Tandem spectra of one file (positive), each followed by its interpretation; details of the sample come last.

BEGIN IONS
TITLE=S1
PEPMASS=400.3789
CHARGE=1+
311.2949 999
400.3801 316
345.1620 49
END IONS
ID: Composition C24H50NO3+; not identified further. RT = 29.9 min.
Peak formulas, by exact mass: 311.2949 = C20H39O2+ | 400.3801 = precursor

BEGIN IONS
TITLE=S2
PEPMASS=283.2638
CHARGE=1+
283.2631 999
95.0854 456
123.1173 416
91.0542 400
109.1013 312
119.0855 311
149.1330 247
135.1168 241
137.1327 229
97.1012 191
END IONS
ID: Composition C18H35O2+; not identified further. RT = 14.3 min.
Peak formulas, by exact mass: 91.0542 = C7H7+ | 95.0854 = C7H11+ | 97.1012 = C7H13+ | 109.1013 = C8H13+ | 119.0855 = C9H11+ | 123.1173 = C9H15+ | 135.1168 = C10H15+ | 137.1327 = C10H17+ | 149.1330 = C11H17+ | 283.2631 = precursor

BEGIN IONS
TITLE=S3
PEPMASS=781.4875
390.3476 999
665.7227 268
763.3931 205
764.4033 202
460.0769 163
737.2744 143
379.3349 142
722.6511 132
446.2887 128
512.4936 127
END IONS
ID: Not annotated. RT = 13.6 min

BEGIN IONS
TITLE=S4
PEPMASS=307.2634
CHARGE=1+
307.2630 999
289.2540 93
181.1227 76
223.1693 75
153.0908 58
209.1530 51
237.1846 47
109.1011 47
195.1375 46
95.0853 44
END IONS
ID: Composition C20H35O2+; not identified further. RT = 19.7 min.
Peak formulas, by exact mass: 95.0853 = C7H11+ | 109.1011 = C8H13+ | 153.0908 = C9H13O2+ | 181.1227 = C11H17O2+ | 195.1375 = C12H19O2+ | 209.1530 = C13H21O2+ | 223.1693 = C14H23O2+ | 237.1846 = C15H25O2+ | 289.2540 = C20H33O+ | 307.2630 = precursor

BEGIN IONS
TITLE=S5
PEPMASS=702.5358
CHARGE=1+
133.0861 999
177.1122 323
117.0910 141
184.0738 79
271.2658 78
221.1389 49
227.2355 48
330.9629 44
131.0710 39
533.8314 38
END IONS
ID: C35H76NO12+; most likely C35H72O12 as [M+NH4]+. No structure assigned. Class: Organooxygen compounds. RT = 19.5 min.
Peak formulas, by exact mass: 117.0910 = C6H13O2+ | 133.0861 = C6H13O3+ | 177.1122 = C8H17O4+ | 221.1389 = C10H21O5+
Possible structures for C35H72O12 [M+NH4]+ (probability): CCCCCCCCCCCCCOCCOCCOCCOCCOCCOCCOCCOCCOCCOCCOCCO (0.20) | CC(C)CCCCCCCCCCOCCOCCOCCOCCOCCOCCOCCOCCOCCOCCOCCO (0.11) | none of these (0.69)

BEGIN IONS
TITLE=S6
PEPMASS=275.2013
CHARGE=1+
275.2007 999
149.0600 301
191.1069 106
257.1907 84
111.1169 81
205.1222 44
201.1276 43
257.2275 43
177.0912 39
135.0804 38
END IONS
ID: Composition C18H27O2+; not identified further. RT = 19.0 min.
Peak formulas, by exact mass: 111.1169 = C8H15+ | 135.0804 = C9H11O+ | 149.0600 = C9H9O2+ | 177.0912 = C11H13O2+ | 191.1069 = C12H15O2+ | 201.1276 = C14H17O+ | 205.1222 = C13H17O2+ | 257.1907 = C18H25O+ | 275.2007 = precursor

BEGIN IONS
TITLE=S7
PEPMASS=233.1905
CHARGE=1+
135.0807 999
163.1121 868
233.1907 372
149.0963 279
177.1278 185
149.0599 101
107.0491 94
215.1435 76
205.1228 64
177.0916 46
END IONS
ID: Composition C16H25O+; not identified further. RT = 14.1 min.
Peak formulas, by exact mass: 107.0491 = C7H7O+ | 135.0807 = C9H11O+ | 149.0963 = C10H13O+ | 163.1121 = C11H15O+ | 177.1278 = C12H17O+ | 233.1907 = precursor
Possible structures for C16H24O [M+H]+ (probability): 6-ethoxy-1,1,4,4-tetramethyl-2,3-dihydronaphthalene, CCOc1ccc2c(c1)C(C)(C)CCC2(C)C (0.06) | 3-ethyl-5,5,8,8-tetramethyl-6,7-dihydronaphthalen-2-ol, CCc1cc2c(cc1O)C(C)(C)CCC2(C)C (0.05) | none of these (0.89)

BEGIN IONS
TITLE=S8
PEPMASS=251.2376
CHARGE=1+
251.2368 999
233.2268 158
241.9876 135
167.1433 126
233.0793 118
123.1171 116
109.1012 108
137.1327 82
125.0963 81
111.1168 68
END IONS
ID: Composition C17H31O+; not identified further. RT = 21.0 min.
Peak formulas, by exact mass: 109.1012 = C8H13+ | 111.1168 = C8H15+ | 123.1171 = C9H15+ | 125.0963 = C8H13O+ | 137.1327 = C10H17+ | 167.1433 = C11H19O+ | 233.2268 = C17H29+ | 251.2368 = precursor

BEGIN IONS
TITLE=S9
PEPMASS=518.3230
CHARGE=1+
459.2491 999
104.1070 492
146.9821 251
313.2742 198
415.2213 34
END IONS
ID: Lipid LPC 16:0 (C24H50NO7P, [M+Na]+), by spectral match. Compound class: lysophosphatidylcholine. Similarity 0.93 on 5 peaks. RT = 19.2 min.
Peak formulas, by exact mass: 104.1070 = C5H14NO+ | 146.9821 = C2H5NaO4P+ | 313.2742 = C19H37O3+ | 415.2213 = C19H37NaO6P+ | 459.2491 = C21H41NaO7P+

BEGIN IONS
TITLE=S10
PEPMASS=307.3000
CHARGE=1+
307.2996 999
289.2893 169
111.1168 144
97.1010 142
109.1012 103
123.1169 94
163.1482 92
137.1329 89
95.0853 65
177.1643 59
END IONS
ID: Composition C21H39O+; not identified further. RT = 30.3 min.
Peak formulas, by exact mass: 95.0853 = C7H11+ | 97.1010 = C7H13+ | 109.1012 = C8H13+ | 111.1168 = C8H15+ | 123.1169 = C9H15+ | 137.1329 = C10H17+ | 163.1482 = C12H19+ | 177.1643 = C13H21+ | 289.2893 = C21H37+ | 307.2996 = precursor

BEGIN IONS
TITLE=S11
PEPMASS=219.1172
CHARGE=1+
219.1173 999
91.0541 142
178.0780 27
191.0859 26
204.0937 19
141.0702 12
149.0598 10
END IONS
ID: Best ion formula, uncertain: C17H15+. RT = 14.4 min.
Peak formulas, by exact mass: 91.0541 = C7H7+ | 141.0702 = C11H9+ | 178.0780 = C14H10+• | 191.0859 = C15H11+ | 204.0937 = C16H12+• | 219.1173 = precursor

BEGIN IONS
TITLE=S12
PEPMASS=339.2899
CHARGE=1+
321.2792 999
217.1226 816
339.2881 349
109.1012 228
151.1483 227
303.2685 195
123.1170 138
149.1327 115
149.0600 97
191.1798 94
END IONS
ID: Composition C21H39O3+; not identified further. RT = 14.9 min.
Peak formulas, by exact mass: 109.1012 = C8H13+ | 123.1170 = C9H15+ | 149.1327 = C11H17+ | 151.1483 = C11H19+ | 191.1798 = C14H23+ | 303.2685 = C21H35O+ | 321.2792 = C21H37O2+ | 339.2881 = precursor

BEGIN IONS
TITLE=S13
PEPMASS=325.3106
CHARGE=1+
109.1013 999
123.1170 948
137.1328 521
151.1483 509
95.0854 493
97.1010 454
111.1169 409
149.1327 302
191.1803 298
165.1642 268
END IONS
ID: C21H41O2+; most likely C21H40O2 as [M+H]+. No structure assigned. RT = 21.7 min.
Peak formulas, by exact mass: 95.0854 = C7H11+ | 97.1010 = C7H13+ | 109.1013 = C8H13+ | 111.1169 = C8H15+ | 123.1170 = C9H15+ | 137.1328 = C10H17+ | 149.1327 = C11H17+ | 151.1483 = C11H19+ | 165.1642 = C12H21+

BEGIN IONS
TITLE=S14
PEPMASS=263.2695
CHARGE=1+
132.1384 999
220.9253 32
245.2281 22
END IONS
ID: Composition C14H35N2O2+; not identified further. RT = 32.2 min.
Peak formulas, by exact mass: 132.1384 = C7H18NO+

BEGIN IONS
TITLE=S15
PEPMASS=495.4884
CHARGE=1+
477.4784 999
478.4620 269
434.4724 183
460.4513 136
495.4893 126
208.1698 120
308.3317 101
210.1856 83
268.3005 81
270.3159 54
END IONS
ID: C31H63N2O2+; most likely C31H62N2O2 as [M+H]+. No structure assigned. RT = 34.7 min.
Peak formulas, by exact mass: 208.1698 = C13H22NO+ | 210.1856 = C13H24NO+ | 268.3005 = C18H38N+ | 270.3159 = C18H40N+ | 308.3317 = C21H42N+ | 434.4724 = C30H60N+ | 460.4513 = C31H58NO+ | 477.4784 = C31H61N2O+ | 478.4620 = C31H60NO2+ | 495.4893 = precursor

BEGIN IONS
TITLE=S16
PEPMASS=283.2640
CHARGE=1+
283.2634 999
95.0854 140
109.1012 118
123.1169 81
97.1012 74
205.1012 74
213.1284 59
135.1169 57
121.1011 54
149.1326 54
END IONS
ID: Composition C18H35O2+; not identified further. RT = 18.9 min.
Peak formulas, by exact mass: 95.0854 = C7H11+ | 97.1012 = C7H13+ | 109.1012 = C8H13+ | 121.1011 = C9H13+ | 123.1169 = C9H15+ | 135.1169 = C10H15+ | 149.1326 = C11H17+ | 283.2634 = precursor

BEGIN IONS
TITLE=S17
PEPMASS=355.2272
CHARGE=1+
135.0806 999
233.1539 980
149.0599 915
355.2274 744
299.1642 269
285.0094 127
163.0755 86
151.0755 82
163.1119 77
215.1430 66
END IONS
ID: C23H31O3+; most likely C23H30O3 as [M+H]+. No structure assigned. RT = 19.6 min.
Peak formulas, by exact mass: 135.0806 = C9H11O+ | 149.0599 = C9H9O2+ | 151.0755 = C9H11O2+ | 163.0755 = C10H11O2+ | 163.1119 = C11H15O+ | 215.1430 = C15H19O+ | 233.1539 = C15H21O2+ | 299.1642 = C19H23O3+ | 355.2274 = precursor

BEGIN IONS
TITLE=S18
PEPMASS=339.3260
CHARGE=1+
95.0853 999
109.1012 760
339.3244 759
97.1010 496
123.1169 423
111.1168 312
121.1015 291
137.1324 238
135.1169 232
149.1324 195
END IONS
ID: Composition C22H43O2+; not identified further. RT = 30.8 min.
Peak formulas, by exact mass: 95.0853 = C7H11+ | 97.1010 = C7H13+ | 109.1012 = C8H13+ | 111.1168 = C8H15+ | 121.1015 = C9H13+ | 123.1169 = C9H15+ | 135.1169 = C10H15+ | 137.1324 = C10H17+ | 149.1324 = C11H17+ | 339.3244 = precursor

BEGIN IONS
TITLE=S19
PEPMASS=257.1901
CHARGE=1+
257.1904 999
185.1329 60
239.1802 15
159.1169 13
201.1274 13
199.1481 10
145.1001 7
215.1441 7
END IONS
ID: Composition C18H25O+; not identified further. RT = 21.1 min.
Peak formulas, by exact mass: 159.1169 = C12H15+ | 185.1329 = C14H17+ | 199.1481 = C15H19+ | 201.1274 = C14H17O+ | 215.1441 = C15H19O+ | 239.1802 = C18H23+ | 257.1904 = precursor

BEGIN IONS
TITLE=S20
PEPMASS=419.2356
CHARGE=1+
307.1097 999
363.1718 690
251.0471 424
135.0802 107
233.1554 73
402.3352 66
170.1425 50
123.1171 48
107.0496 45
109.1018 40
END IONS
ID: C24H36O4P+; most likely C24H35O4P as [M+H]+. No structure assigned. Class: Organic phosphoric acids and derivatives. RT = 16.4 min.
Peak formulas, by exact mass: 107.0496 = C7H7O+ | 109.1018 = C8H13+ | 123.1171 = C9H15+ | 135.0802 = C9H11O+ | 251.0471 = C12H12O4P+ | 307.1097 = C16H20O4P+ | 363.1718 = C20H28O4P+
Possible structures for C24H35O4P [M+H]+ (probability): CC(C)(C)c1ccc(OP(=O)(O)Oc2ccccc2C(C)(C)C)c(C(C)(C)C)c1 (0.11) | CC(C)(C)c1ccc(OP(=O)(O)Oc2ccc(C(C)(C)C)cc2C(C)(C)C)cc1 (in silico) (0.05) | none of these (0.84)

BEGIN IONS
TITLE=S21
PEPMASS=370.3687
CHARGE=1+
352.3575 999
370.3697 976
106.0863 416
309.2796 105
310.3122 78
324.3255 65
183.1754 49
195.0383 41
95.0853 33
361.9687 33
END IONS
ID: Composition C23H48NO2+; not identified further. RT = 23.6 min.
Peak formulas, by exact mass: 106.0863 = C4H12NO2+ | 183.1754 = C12H23O+ | 310.3122 = C20H40NO+ | 324.3255 = C21H42NO+ | 352.3575 = C23H46NO+ | 370.3697 = precursor

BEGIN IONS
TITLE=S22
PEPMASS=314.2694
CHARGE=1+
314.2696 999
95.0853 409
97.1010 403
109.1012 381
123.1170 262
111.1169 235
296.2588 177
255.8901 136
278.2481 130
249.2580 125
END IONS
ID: C18H36NO3+; most likely C18H35NO3 as [M+H]+. No structure assigned. RT = 22.2 min.
Peak formulas, by exact mass: 95.0853 = C7H11+ | 97.1010 = C7H13+ | 109.1012 = C8H13+ | 111.1169 = C8H15+ | 123.1170 = C9H15+ | 278.2481 = C18H32NO+ | 296.2588 = C18H34NO2+ | 314.2696 = precursor

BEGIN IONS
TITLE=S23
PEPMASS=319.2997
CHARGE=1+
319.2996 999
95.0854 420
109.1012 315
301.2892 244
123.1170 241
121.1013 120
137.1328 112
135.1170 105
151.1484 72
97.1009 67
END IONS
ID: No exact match. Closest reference: FA 18:2 ([M+H-H2O]+ 263.2369), shifted by +56.0626 (+C4H8). That gives C22H39O+. Likely change: C4H8 more (longer chain). The formula is firmer than the structure. RT = 20.3 min.
Peak formulas, by exact mass: 95.0854 = C7H11+ | 97.1009 = C7H13+ | 109.1012 = C8H13+ | 121.1013 = C9H13+ | 123.1170 = C9H15+ | 135.1170 = C10H15+ | 137.1328 = C10H17+ | 151.1484 = C11H19+ | 301.2892 = C22H37+ | 319.2996 = precursor

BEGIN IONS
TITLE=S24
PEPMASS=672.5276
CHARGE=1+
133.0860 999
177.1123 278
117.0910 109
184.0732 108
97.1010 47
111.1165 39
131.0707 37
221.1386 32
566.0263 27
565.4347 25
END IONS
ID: C34H74NO11+; most likely C34H70O11 as [M+NH4]+. No structure assigned. Class: Organooxygen compounds. RT = 21.7 min.
Peak formulas, by exact mass: 97.1010 = C7H13+ | 117.0910 = C6H13O2+ | 133.0860 = C6H13O3+ | 177.1123 = C8H17O4+ | 184.0732 = C9H12O4+•
Possible structures for C34H70O11 [M+NH4]+ (probability): CCCCCCCCCCCCCCOCCOCCOCCOCCOCCOCCOCCOCCOCCOCCO (0.49) | none of these (0.51)

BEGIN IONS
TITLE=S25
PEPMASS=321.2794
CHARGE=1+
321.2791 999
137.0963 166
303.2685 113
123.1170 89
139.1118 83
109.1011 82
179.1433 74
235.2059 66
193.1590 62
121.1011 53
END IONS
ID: C21H37O2+; most likely C21H36O2 as [M+H]+. No structure assigned. RT = 15.3 min.
Peak formulas, by exact mass: 109.1011 = C8H13+ | 121.1011 = C9H13+ | 123.1170 = C9H15+ | 137.0963 = C9H13O+ | 139.1118 = C9H15O+ | 179.1433 = C12H19O+ | 193.1590 = C13H21O+ | 235.2059 = C16H27O+ | 303.2685 = C21H35O+ | 321.2791 = precursor

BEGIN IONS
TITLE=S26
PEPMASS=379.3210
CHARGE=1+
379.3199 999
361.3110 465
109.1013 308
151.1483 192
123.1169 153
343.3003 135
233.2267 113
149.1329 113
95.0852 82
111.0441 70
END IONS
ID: Composition C24H43O3+; not identified further. RT = 19.1 min.
Peak formulas, by exact mass: 95.0852 = C7H11+ | 109.1013 = C8H13+ | 111.0441 = C6H7O2+ | 123.1169 = C9H15+ | 149.1329 = C11H17+ | 151.1483 = C11H19+ | 233.2267 = C17H29+ | 343.3003 = C24H39O+ | 361.3110 = C24H41O2+ | 379.3199 = precursor

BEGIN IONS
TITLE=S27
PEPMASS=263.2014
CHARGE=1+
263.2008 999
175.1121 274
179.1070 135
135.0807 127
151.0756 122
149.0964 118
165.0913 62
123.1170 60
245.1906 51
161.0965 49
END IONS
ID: Composition C17H27O2+; not identified further. RT = 18.7 min.
Peak formulas, by exact mass: 123.1170 = C9H15+ | 135.0807 = C9H11O+ | 149.0964 = C10H13O+ | 151.0756 = C9H11O2+ | 161.0965 = C11H13O+ | 165.0913 = C10H13O2+ | 175.1121 = C12H15O+ | 179.1070 = C11H15O2+ | 245.1906 = C17H25O+ | 263.2008 = precursor

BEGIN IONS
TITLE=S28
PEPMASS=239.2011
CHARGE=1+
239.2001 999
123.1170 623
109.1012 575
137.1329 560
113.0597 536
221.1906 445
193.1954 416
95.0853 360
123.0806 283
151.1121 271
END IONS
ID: C15H27O2+; most likely C15H26O2 as [M+H]+. No structure assigned. RT = 15.3 min.
Peak formulas, by exact mass: 95.0853 = C7H11+ | 109.1012 = C8H13+ | 113.0597 = C6H9O2+ | 123.0806 = C8H11O+ | 123.1170 = C9H15+ | 137.1329 = C10H17+ | 151.1121 = C10H15O+ | 193.1954 = C14H25+ | 221.1906 = C15H25O+ | 239.2001 = precursor

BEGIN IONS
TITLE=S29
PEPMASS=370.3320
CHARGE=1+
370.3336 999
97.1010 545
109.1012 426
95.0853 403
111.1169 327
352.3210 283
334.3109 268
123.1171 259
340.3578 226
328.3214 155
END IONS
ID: C22H44NO3+; most likely C22H43NO3 as [M+H]+. No structure assigned. RT = 32.8 min.
Peak formulas, by exact mass: 95.0853 = C7H11+ | 97.1010 = C7H13+ | 109.1012 = C8H13+ | 111.1169 = C8H15+ | 123.1171 = C9H15+ | 328.3214 = C20H42NO2+ | 334.3109 = C22H40NO+ | 352.3210 = C22H42NO2+ | 370.3336 = precursor

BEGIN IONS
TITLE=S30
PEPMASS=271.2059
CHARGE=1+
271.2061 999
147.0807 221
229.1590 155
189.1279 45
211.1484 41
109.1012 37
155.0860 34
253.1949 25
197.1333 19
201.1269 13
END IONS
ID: Composition C19H27O+; not identified further. RT = 22.1 min.
Peak formulas, by exact mass: 109.1012 = C8H13+ | 147.0807 = C10H11O+ | 155.0860 = C12H11+ | 189.1279 = C13H17O+ | 197.1333 = C15H17+ | 201.1269 = C14H17O+ | 211.1484 = C16H19+ | 229.1590 = C16H21O+ | 253.1949 = C19H25+ | 271.2061 = precursor

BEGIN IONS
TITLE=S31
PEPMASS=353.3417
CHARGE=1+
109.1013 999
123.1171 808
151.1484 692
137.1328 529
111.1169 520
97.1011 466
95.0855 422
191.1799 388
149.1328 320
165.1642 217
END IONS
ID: C23H45O2+; most likely C23H44O2 as [M+H]+. No structure assigned. RT = 23.5 min.
Peak formulas, by exact mass: 95.0855 = C7H11+ | 97.1011 = C7H13+ | 109.1013 = C8H13+ | 111.1169 = C8H15+ | 123.1171 = C9H15+ | 137.1328 = C10H17+ | 149.1328 = C11H17+ | 151.1484 = C11H19+ | 165.1642 = C12H21+ | 191.1799 = C14H23+

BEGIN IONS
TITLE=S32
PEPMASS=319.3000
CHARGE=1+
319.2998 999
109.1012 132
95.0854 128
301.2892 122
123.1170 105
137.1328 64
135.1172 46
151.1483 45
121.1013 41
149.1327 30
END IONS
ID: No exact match. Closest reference: FA 18:2 ([M+H-H2O]+ 263.2369), shifted by +56.0626 (+C4H8). That gives C22H39O+. Suggests C4H8 more (longer chain). Treat the relationship as a lead only. RT = 31.7 min.
Peak formulas, by exact mass: 95.0854 = C7H11+ | 109.1012 = C8H13+ | 121.1013 = C9H13+ | 123.1170 = C9H15+ | 135.1172 = C10H15+ | 137.1328 = C10H17+ | 149.1327 = C11H17+ | 151.1483 = C11H19+ | 301.2892 = C22H37+ | 319.2998 = precursor

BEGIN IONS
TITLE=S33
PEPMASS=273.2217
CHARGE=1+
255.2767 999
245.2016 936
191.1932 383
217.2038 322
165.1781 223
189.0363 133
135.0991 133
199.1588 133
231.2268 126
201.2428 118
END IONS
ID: No confident match or formula. RT = 23.2 min

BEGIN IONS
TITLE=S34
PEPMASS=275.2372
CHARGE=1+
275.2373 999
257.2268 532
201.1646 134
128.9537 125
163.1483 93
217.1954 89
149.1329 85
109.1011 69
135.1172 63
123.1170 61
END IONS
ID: Composition C19H31O+; not identified further. RT = 29.4 min.
Peak formulas, by exact mass: 109.1011 = C8H13+ | 123.1170 = C9H15+ | 135.1172 = C10H15+ | 149.1329 = C11H17+ | 163.1483 = C12H19+ | 201.1646 = C15H21+ | 217.1954 = C16H25+ | 257.2268 = C19H29+ | 275.2373 = precursor

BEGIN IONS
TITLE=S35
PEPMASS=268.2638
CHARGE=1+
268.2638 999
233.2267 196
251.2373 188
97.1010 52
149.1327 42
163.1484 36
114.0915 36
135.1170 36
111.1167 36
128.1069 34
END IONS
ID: Composition C17H34NO+; not identified further. RT = 37.6 min.
Peak formulas, by exact mass: 97.1010 = C7H13+ | 111.1167 = C8H15+ | 114.0915 = C6H12NO+ | 128.1069 = C7H14NO+ | 135.1170 = C10H15+ | 233.2267 = C17H29+ | 251.2373 = C17H31O+ | 268.2638 = precursor

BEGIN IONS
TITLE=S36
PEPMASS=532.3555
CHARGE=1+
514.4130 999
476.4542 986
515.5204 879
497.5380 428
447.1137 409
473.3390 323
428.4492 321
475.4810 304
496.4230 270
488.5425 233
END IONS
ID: Not annotated. RT = 31.4 min

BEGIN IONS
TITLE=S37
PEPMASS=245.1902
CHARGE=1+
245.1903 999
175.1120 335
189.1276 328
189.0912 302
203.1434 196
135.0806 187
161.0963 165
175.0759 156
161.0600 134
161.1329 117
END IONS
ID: Composition C17H25O+; not identified further. RT = 15.6 min.
Peak formulas, by exact mass: 135.0806 = C9H11O+ | 161.0963 = C11H13O+ | 161.1329 = C12H17+ | 175.1120 = C12H15O+ | 189.1276 = C13H17O+ | 203.1434 = C14H19O+ | 245.1903 = precursor

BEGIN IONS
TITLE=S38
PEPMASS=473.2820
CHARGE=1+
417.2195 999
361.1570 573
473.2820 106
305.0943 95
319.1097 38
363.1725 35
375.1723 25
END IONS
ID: C28H42O4P+; most likely C28H41O4P as [M+H]+. No structure assigned. Class: Organic phosphoric acids and derivatives. RT = 28.5 min.
Peak formulas, by exact mass: 305.0943 = C16H18O4P+ | 361.1570 = C20H26O4P+ | 417.2195 = C24H34O4P+ | 473.2820 = precursor
Possible structures for C28H41O4P [M+H]+ (probability): CC(C)(C)c1cc2c(c(C(C)(C)C)c1)OP(=O)(O)Oc1c-2cc(C(C)(C)C)cc1C(C)(C)C (0.44) | CCCc1cc2c(c(C(C)(C)C)c1)OP(=O)(O)Oc1c(cc(CCC)cc1C(C)(C)C)CC2 (0.03) | none of these (0.53)

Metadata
Organism: Homo sapiens
MS platform: LTQ Orbitrap Velos
Sample metadata: material: primary lung fibroblasts; method: lipidomics LC-MS/MS, positive mode, HSS T3, LTQ Orbitrap Velos; time: 12 h; treatment: mock infection (no virus)
Dataset: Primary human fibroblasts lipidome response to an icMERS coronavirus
